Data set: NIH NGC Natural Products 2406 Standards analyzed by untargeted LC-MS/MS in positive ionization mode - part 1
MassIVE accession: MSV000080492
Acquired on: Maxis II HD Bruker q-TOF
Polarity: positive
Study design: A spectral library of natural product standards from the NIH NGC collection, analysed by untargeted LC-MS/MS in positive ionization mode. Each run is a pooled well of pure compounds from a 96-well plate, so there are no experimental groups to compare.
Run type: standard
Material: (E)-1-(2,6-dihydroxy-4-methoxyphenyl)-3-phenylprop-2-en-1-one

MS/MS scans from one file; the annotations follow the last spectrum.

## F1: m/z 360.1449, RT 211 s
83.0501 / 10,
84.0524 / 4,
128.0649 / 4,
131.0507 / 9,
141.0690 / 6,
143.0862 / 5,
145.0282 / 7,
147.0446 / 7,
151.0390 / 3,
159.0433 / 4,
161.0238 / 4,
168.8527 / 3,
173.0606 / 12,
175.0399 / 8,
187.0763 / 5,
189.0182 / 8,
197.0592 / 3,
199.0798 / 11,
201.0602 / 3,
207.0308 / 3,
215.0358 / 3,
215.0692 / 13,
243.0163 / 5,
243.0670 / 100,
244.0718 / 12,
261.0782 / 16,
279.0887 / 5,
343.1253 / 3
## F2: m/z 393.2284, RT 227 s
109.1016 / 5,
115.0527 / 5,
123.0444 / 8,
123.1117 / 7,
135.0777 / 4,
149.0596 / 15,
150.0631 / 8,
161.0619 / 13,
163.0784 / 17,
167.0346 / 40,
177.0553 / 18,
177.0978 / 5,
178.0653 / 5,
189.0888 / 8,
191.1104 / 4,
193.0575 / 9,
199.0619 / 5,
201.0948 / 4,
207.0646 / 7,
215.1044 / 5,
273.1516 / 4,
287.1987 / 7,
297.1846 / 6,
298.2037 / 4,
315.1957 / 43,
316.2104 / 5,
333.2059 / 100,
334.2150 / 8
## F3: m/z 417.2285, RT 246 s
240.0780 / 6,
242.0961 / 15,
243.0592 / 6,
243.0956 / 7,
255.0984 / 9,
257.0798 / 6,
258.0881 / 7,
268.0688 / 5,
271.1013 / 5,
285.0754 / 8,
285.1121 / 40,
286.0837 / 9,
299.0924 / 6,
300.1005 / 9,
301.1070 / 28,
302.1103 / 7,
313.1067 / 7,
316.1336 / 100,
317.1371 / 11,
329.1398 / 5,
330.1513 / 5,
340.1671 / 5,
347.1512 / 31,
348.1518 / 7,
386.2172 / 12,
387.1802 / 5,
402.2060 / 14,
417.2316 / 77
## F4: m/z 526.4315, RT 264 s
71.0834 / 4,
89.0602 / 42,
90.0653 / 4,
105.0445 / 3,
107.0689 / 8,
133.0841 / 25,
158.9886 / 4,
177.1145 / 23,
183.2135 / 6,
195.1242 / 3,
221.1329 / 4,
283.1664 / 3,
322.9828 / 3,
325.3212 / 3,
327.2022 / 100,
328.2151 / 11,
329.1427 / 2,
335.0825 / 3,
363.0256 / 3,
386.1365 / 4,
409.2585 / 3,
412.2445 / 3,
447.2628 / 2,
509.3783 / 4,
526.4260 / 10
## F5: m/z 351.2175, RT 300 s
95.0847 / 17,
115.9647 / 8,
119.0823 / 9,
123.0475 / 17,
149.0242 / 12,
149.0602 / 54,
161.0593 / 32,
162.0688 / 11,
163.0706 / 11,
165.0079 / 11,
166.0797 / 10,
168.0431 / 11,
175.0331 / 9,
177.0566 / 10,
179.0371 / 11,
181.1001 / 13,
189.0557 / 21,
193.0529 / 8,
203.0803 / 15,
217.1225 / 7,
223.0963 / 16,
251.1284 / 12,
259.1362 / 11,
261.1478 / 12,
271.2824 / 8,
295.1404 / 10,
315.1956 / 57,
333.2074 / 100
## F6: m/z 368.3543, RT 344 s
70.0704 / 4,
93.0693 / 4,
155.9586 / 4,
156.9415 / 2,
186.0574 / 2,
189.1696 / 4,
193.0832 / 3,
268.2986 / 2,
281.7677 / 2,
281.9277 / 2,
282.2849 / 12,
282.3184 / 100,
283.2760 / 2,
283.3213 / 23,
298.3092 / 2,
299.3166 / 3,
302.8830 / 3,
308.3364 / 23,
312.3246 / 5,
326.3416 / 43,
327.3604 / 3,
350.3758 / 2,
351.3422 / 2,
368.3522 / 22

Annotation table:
F1 (360.1449): Likely formula C19H18O6 ([M+NH4]+, ion C19H22NO6+). Likely class: Coumarins and derivatives.
Structure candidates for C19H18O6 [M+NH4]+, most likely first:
CC=C(C)C(=O)OC1C(=O)c2c(ccc3ccc(=O)oc23)OC1(C)C 18%
CC(C)=CC(=O)OC1C(=O)c2c(ccc3ccc(=O)oc23)OC1(C)C (in silico) 4%
other 78%
Peak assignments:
83.0501: C5H7O+
131.0507: C9H7O+
141.0690: C11H9+
143.0862: C11H11+
145.0282: C9H5O2+
147.0446: C9H7O2+
173.0606: C11H9O2+
175.0399: C10H7O3+
187.0763: C12H11O2+
215.0692: C13H11O3+
243.0670: C14H11O4+
F2 (393.2284): Likely formula C22H32O6 ([M+H]+, ion C22H33O6+).
Structure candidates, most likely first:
CC(=O)OC(C)CCCCCCCCCC1Cc2cc(O)cc(O)c2C(=O)O1 as [M+H]+ (in silico) 7%
CC(=O)OC(CCCCCCCCCC(C)O)Cc1cc(O)cc(O)c1C(=O)O as [M+H-H2O]+ 6%
other 87%
Peak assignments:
109.1016: C8H13+
115.0527: C9H7+
123.0444: C7H7O2+
149.0596: C9H9O2+
167.0346: C8H7O4+
177.0553: C10H9O3+
189.0888: C12H13O2+
199.0619: C9H11O5+
207.0646: C11H11O4+
215.1044: C14H15O2+
273.1516: C17H21O3+
287.1987: C19H27O2+
297.1846: C20H25O2+ (loss of C2H8O4)
315.1957: C20H27O3+ (loss of C2H6O3)
333.2059: C20H29O4+ (loss of C2H4O2)
F3 (417.2285): schisandrin A, COc1cc2c(c(OC)c1OC)-c1c(cc(OC)c(OC)c1OC)CC(C)C(C)C2 or a close isomer (C24H32O6, [M+H]+).
Peak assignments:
257.0798: C15H13O4+
285.1121: C17H17O4+
301.1070: C17H17O5+
329.1398: C19H21O5+ (loss of C5H12O)
347.1512: C19H23O6+ (loss of C5H10)
387.1802: C22H27O6+ (loss of C2H6)
417.2316: C24H33O6+ (precursor)
F4 (526.4315): Composition C27H60NO8+; not identified further. Likely class: Organooxygen compounds.
Peak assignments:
107.0689: C4H11O3+
327.2022: C14H31O8+
526.4260: C27H60NO8+ (precursor)
F5 (351.2175): Likely formula C20H30O5 ([M+H]+, ion C20H31O5+).
Structure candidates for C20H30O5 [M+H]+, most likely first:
CC(O)CCCCCCCCCC1Cc2cc(O)cc(O)c2C(=O)O1 25%
CCCC(O)CCCCCCCC1Cc2cc(O)cc(O)c2C(=O)O1 11%
CCC(O)CCCCCCCCC1Cc2cc(O)cc(O)c2C(=O)O1 10%
CCCCCC(O)CCCCCC1Cc2cc(O)cc(O)c2C(=O)O1 4%
other 50%
Peak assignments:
95.0847: C7H11+
149.0242: C8H5O3+
149.0602: C9H9O2+
161.0593: C10H9O2+
177.0566: C10H9O3+
181.1001: C14H13+
189.0557: C11H9O3+
217.1225: C14H17O2+
223.0963: C12H15O4+
251.1284: C14H19O4+
261.1478: C16H21O3+ (loss of C4H10O2)
315.1956: C20H27O3+ (loss of 2 H2O)
333.2074: C20H29O4+ (loss of H2O)
F6 (368.3543): Composition C23H46NO2+; not identified further.
Peak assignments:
282.3184: C19H40N+ (loss of C4H6O2)
312.3246: C20H42NO+ (loss of C3H4O)
326.3416: C21H44NO+ (loss of C2H2O)
368.3522: C23H46NO2+ (precursor)
